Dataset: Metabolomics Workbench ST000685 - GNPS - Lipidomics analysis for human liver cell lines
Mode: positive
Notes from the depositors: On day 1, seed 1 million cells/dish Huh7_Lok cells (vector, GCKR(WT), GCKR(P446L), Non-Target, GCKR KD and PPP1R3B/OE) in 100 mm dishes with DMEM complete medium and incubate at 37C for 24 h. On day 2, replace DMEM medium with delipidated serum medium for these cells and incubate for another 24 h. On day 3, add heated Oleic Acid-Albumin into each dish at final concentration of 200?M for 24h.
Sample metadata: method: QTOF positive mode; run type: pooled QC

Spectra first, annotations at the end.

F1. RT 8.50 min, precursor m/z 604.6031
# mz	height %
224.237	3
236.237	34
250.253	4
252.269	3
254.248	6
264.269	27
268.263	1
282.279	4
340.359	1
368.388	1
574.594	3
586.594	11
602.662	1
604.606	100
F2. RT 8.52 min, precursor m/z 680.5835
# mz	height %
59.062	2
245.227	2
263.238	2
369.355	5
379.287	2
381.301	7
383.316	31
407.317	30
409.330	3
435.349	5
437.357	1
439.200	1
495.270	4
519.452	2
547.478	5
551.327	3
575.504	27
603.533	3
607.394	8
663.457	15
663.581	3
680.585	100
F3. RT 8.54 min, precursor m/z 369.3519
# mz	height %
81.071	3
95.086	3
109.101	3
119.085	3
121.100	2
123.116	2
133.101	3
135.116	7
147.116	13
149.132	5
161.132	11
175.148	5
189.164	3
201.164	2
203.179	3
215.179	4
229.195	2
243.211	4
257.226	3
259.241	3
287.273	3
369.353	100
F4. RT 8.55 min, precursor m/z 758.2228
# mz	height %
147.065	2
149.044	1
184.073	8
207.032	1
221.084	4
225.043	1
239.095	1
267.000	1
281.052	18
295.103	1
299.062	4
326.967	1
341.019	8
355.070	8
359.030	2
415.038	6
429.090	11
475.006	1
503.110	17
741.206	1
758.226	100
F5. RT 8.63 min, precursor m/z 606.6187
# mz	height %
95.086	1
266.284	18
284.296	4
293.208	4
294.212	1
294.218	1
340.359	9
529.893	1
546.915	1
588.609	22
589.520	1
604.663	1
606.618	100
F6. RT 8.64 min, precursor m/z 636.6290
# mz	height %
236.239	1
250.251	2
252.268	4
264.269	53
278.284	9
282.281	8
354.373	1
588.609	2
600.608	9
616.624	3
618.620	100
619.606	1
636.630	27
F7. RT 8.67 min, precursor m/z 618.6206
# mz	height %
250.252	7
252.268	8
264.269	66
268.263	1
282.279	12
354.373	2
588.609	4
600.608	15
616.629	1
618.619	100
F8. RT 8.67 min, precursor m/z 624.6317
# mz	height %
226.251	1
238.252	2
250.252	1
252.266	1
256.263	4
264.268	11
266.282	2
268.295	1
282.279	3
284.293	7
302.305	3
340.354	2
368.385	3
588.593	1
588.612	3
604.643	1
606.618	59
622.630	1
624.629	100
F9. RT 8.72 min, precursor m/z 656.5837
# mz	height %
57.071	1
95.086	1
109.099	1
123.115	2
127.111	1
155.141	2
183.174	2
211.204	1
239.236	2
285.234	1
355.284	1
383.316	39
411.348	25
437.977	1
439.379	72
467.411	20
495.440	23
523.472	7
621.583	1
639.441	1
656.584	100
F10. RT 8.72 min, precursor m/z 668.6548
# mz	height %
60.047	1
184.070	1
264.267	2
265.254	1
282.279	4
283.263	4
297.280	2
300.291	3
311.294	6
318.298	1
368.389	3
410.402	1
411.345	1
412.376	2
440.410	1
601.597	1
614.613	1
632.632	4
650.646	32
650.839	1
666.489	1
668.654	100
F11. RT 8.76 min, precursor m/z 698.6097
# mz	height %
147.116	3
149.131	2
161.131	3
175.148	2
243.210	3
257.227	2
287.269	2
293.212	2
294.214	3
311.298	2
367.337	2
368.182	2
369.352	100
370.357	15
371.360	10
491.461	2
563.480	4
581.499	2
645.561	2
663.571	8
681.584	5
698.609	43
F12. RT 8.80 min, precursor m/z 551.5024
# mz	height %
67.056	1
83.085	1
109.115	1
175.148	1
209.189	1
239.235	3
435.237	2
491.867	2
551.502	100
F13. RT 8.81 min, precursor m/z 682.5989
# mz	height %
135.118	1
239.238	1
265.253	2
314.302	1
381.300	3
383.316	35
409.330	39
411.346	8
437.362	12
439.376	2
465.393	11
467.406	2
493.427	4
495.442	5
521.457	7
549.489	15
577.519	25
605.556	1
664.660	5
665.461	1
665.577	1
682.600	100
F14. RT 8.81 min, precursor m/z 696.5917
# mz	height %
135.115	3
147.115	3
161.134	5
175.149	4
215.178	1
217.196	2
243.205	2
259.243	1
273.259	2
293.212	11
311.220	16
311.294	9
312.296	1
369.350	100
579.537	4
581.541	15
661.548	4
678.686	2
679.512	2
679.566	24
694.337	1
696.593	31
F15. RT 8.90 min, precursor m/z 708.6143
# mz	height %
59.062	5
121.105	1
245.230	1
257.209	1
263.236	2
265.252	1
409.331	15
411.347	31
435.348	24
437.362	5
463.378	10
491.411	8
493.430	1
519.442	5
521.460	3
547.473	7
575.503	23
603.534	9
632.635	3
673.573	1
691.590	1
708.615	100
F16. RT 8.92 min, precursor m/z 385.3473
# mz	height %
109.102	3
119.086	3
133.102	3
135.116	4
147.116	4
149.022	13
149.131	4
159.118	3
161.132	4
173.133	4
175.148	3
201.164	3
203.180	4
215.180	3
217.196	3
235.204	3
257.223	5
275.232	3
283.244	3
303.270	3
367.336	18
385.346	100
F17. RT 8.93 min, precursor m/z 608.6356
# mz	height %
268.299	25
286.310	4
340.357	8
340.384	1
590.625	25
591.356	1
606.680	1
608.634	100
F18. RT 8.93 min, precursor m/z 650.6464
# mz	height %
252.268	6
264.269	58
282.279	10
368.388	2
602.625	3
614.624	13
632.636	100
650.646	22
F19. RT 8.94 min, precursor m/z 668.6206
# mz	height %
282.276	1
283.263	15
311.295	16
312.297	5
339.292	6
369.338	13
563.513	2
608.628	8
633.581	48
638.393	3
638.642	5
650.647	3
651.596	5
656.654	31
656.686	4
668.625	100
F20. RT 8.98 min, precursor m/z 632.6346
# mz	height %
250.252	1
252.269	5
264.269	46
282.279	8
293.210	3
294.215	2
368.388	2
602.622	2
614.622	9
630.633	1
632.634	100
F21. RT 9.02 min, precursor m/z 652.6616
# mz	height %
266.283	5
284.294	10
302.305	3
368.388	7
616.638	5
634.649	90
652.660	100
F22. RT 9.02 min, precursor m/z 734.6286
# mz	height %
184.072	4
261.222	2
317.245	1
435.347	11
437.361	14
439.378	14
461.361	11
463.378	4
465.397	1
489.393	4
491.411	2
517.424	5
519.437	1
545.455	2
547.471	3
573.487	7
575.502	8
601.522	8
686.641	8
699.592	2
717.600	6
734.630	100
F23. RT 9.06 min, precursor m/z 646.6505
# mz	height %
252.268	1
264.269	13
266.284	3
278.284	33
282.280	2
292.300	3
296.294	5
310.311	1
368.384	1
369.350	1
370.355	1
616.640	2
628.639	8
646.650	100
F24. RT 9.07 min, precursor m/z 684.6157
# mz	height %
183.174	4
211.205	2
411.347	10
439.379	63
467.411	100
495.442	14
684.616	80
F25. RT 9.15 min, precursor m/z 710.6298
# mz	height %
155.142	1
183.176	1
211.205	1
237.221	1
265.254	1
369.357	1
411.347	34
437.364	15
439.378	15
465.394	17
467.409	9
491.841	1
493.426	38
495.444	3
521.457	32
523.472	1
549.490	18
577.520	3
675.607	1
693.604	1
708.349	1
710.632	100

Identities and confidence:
F1 (604.6031): Peaks explained: 586.594 C40H76NO+, 264.269 C18H34N+, 236.237 C16H30N+. Composition C40H78NO2+; not identified further. Estimated probability 0.99.
F2 (680.5835): Assigned ions: 407.317 C25H43O4+, 383.316 C23H43O4+. Ion formula probably C41H78NO6+.
F3 (369.3519): Fragment formulas: 161.132 C12H17+, 147.116 C11H15+. Composition C27H45+; not identified further. Estimated probability 1.00.
F4 (758.2228): No confident match or formula.
F5 (606.6187): Composition C40H80NO2+; not identified further. Estimated probability 1.00.
F6 (636.6290): Level 3: Cer 18:1;O2/23:0 | C41H81NO3 | [M+H]+.
F7 (618.6206): Composition C41H80NO2+; not identified further. Class: Sphingolipids.
F8 (624.6317): Lipid Cer 40:0;O2 (C40H81NO3, [M+H]+), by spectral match.
F9 (656.5837): Level 3: TG 36:0 | C39H74O6 | [M+NH4]+. Sum composition; the individual chains are not resolved.
F10 (668.6548): C42H86NO4+; most likely C42H85NO4 as [M+H]+. No structure assigned. Estimated probability 0.94.
F11 (698.6097): C45H80NO4+; most likely C45H76O4 as [M+NH4]+. No structure assigned. Estimated probability 0.92.
F12 (551.5024): Unassigned.
F13 (682.5989): Level 3: TG 38:1 | C41H76O6 | [M+NH4]+. Only the total of carbons and double bonds is known.
F14 (696.5917): C45H78NO4+; most likely C45H74O4 as [M+NH4]+. No structure assigned. Estimated probability 0.97.
F15 (708.6143): Level 3: TG 40:2 | C43H78O6 | [M+NH4]+. Sum composition; the individual chains are not resolved.
F16 (385.3473): Composition C27H45O+; not identified further.
Ranked candidates: CC(C)C(=O)CCC(C)C1CCC2C3=C(CCC21C)C1(C)CCCCC1CC3 as [M+H]+ (15%) | CC(CO)CCCC(C)C1CCC2C3=CC=C4CCCCC4(C)C3CCC21C as [M+H]+ (6%) | CC(C)CC(=O)CC(C)C1CCC2C3CC=C4CCCCC4(C)C3CCC12C as [M+H]+ (5%) | 26-hydroxycholesterol, CC(CO)CCCC(C)C1CCC2C3CC=C4CC(O)CCC4(C)C3CCC12C as [M+H-H2O]+ (3%) | other (71%)
F17 (608.6356): C40H82NO2+; most likely C40H81NO2 as [M+H]+. No structure assigned. Class: Fatty Acyls.
Ranked candidates for C40H81NO2 [M+H]+: N-[(2S,3R)-3-hydroxyoctadecan-2-yl]docosanamide, CCCCCCCCCCCCCCCCCCCCCC(=O)NC(C)C(O)CCCCCCCCCCCCCCC (30%) | CCCCCCCCCCCCCCCCCCCCCC(=O)NC(CO)CCCCCCCCCCCCCCCC (in silico) (5%) | other (65%)
F18 (650.6464): ceramide; Cer 18:1;O2/24:0; C42H83NO3; [M+H]+. Double-bond positions are not determined.
F19 (668.6206): diacylglycerol; DG 18:1_20:0; C41H78O5; [M+NH4]+. Chain lengths come from the fragments; sn-positions and double-bond positions are open.
F20 (632.6346): Composition C42H82NO2+; not identified further.
F21 (652.6616): C42H85NO3, seen as [M+H]+: Cer 42:0;O2. Only the total of carbons and double bonds is known.
F22 (734.6286): Peaks explained: 461.361 C29H49O4+, 439.378 C27H51O4+, 437.361 C27H49O4+, 435.347 C27H47O4+. Formula only (level 4): ion C45H84NO6+; adduct uncertain.
F23 (646.6505): [M+H-H2O]+ of Cer 43:1;O2, C43H85NO3 (rule-based lipid annotation). Sum composition; the individual chains are not resolved.
F24 (684.6157): Level 3: TG 38:0 | C41H78O6 | [M+NH4]+.
F25 (710.6298): triacylglycerol; TG 40:1; C43H80O6; [M+NH4]+. Sum composition; the individual chains are not resolved.
